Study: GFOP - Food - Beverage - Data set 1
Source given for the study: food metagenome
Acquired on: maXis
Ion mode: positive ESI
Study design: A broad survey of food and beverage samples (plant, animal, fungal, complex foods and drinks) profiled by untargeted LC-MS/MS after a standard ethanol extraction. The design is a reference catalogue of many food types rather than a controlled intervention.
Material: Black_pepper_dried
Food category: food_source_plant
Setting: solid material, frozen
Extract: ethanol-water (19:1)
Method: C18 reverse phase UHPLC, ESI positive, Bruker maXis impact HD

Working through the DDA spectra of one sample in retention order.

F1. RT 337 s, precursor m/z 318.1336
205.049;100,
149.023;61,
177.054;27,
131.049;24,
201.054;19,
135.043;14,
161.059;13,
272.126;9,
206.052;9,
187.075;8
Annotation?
The ion is C17H20NO5+. Estimated probability 1.00.
Peak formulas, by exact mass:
205.049 = C11H9O4+
201.054 = C12H9O3+
187.075 = C12H11O2+
177.054 = C10H9O3+
161.059 = C10H9O2+
149.023 = C8H5O3+
131.049 = C9H7O+

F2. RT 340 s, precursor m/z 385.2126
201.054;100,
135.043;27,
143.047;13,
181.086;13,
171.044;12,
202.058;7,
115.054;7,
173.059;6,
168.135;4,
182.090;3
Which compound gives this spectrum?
The ion is C22H29N2O4+. Estimated probability 0.94.
Peak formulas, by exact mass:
201.054 = C12H9O3+
181.086 = C10H13O3+
173.059 = C11H9O2+
171.044 = C11H7O2+
115.054 = C9H7+

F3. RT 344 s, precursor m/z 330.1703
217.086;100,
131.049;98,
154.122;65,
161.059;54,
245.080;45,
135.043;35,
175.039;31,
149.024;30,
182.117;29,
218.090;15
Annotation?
Likely formula C19H23NO4 ([M+H]+, ion C19H24NO4+). Estimated probability 0.97.
Peak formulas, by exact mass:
245.080 = C14H13O4+
217.086 = C13H13O3+
182.117 = C10H16NO2+
175.039 = C10H7O3+
161.059 = C10H9O2+
154.122 = C9H16NO+
149.024 = C8H5O3+
131.049 = C9H7O+

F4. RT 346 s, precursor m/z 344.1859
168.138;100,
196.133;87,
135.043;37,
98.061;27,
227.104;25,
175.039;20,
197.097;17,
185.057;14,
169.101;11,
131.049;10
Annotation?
The ion is C20H26NO4+. Likely class: Benzodioxoles. Estimated probability 0.92.
Peak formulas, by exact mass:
196.133 = C11H18NO2+
175.039 = C10H7O3+
169.101 = C13H13+
168.138 = C10H18NO+
131.049 = C9H7O+

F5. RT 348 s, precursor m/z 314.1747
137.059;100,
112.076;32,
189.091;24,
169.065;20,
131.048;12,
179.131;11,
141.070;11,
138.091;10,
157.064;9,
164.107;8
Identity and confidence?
The ion is C19H24NO3+. Estimated probability 0.99.
Peak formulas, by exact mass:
189.091 = C12H13O2+
179.131 = C11H17NO+•
169.065 = C12H9O+
164.107 = C10H14NO+
157.064 = C11H9O+
141.070 = C11H9+
138.091 = C8H12NO+
137.059 = C8H9O2+
131.048 = C9H7O+
112.076 = C6H10NO+

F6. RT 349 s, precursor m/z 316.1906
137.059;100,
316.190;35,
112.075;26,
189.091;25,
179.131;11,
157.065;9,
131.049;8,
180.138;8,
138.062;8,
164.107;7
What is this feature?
Likely formula C19H25NO3 ([M+H]+, ion C19H26NO3+). Estimated probability 0.92.
Peak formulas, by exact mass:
316.190 = C19H26NO3+ (precursor)
189.091 = C12H13O2+
180.138 = C11H18NO+
179.131 = C11H17NO+•
164.107 = C10H14NO+
157.065 = C11H9O+
137.059 = C8H9O2+
131.049 = C9H7O+
112.075 = C6H10NO+
Structure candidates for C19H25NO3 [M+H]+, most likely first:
COc1cc(CCC=CC=CC(=O)N2CCCCC2)ccc1O (in silico): 18%
none of these: 82%

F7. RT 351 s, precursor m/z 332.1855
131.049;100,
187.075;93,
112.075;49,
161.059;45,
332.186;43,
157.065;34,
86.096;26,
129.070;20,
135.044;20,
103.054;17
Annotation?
The ion is C19H26NO4+. Likely class: Benzodioxoles. Estimated probability 0.99.
Peak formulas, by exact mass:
332.186 = C19H26NO4+ (precursor)
187.075 = C12H11O2+
161.059 = C10H9O2+
157.065 = C11H9O+
131.049 = C9H7O+
129.070 = C10H9+
112.075 = C6H10NO+
103.054 = C8H7+
86.096 = C5H12N+

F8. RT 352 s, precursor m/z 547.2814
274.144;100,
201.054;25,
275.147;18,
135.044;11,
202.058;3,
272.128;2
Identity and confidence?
The ion is C32H39N2O6+. Estimated probability 0.98.
Peak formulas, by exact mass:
274.144 = C16H20NO3+
201.054 = C12H9O3+

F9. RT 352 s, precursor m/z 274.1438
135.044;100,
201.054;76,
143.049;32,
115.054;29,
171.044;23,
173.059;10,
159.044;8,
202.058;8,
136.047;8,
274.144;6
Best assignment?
Neutral formula C16H19NO3 ([M+H]+); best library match Piperlonguminine, SMILES CC(C)CNC(=O)C=CC=Cc1ccc2c(c1)OCO2.
Peak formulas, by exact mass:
274.144 = C16H20NO3+ (precursor)
201.054 = C12H9O3+ (piece *C(=O)C=CC=Cc1ccc2c(c1)OCO2)
173.059 = C11H9O2+ (piece *C=CC=Cc1ccc2c(c1)OCO2)
171.044 = C11H7O2+
159.044 = C10H7O2+
143.049 = C10H7O+
115.054 = C9H7+

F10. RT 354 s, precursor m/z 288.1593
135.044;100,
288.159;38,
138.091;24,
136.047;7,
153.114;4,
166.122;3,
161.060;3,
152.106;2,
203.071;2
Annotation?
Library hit: Piperanine; C17H21NO3; [M+H]+; O=C(C=CCCc1ccc2c(c1)OCO2)N1CCCCC1.
Peak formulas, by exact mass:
288.159 = C17H22NO3+ (precursor)
166.122 = C10H16NO+ (piece *CCC=CC(=O)N1CCCCC1)
161.060 = C10H9O2+
152.106 = C9H14NO+ (piece *CC=CC(=O)N1CCCCC1)
138.091 = C8H12NO+ (piece *C=CC(=O)N1CCCCC1)

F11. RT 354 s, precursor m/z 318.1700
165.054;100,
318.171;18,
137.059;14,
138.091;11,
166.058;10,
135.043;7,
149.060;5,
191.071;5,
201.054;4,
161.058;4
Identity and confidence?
Level 3: related to the [M+H]+ ion of Piperanine, O=C(C=CCCc1ccc2c(c1)OCO2)N1CCCCC1, with +CH2O (+30.0106 Da). Likely C18H23NO4, observed as [M+H]+. The formula is firmer than the structure.
Peak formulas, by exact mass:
318.171 = C18H24NO4+ (precursor)
191.071 = C11H11O3+
165.054 = C9H9O3+
161.058 = C10H9O2+
138.091 = C8H12NO+

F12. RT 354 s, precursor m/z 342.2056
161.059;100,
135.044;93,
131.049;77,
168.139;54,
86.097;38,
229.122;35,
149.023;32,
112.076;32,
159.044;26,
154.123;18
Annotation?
The ion is C21H28NO3+. Estimated probability 1.00.
Peak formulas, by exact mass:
229.122 = C15H17O2+
168.139 = C10H18NO+
161.059 = C10H9O2+
159.044 = C10H7O2+
154.123 = C9H16NO+
149.023 = C8H5O3+
131.049 = C9H7O+
112.076 = C6H10NO+
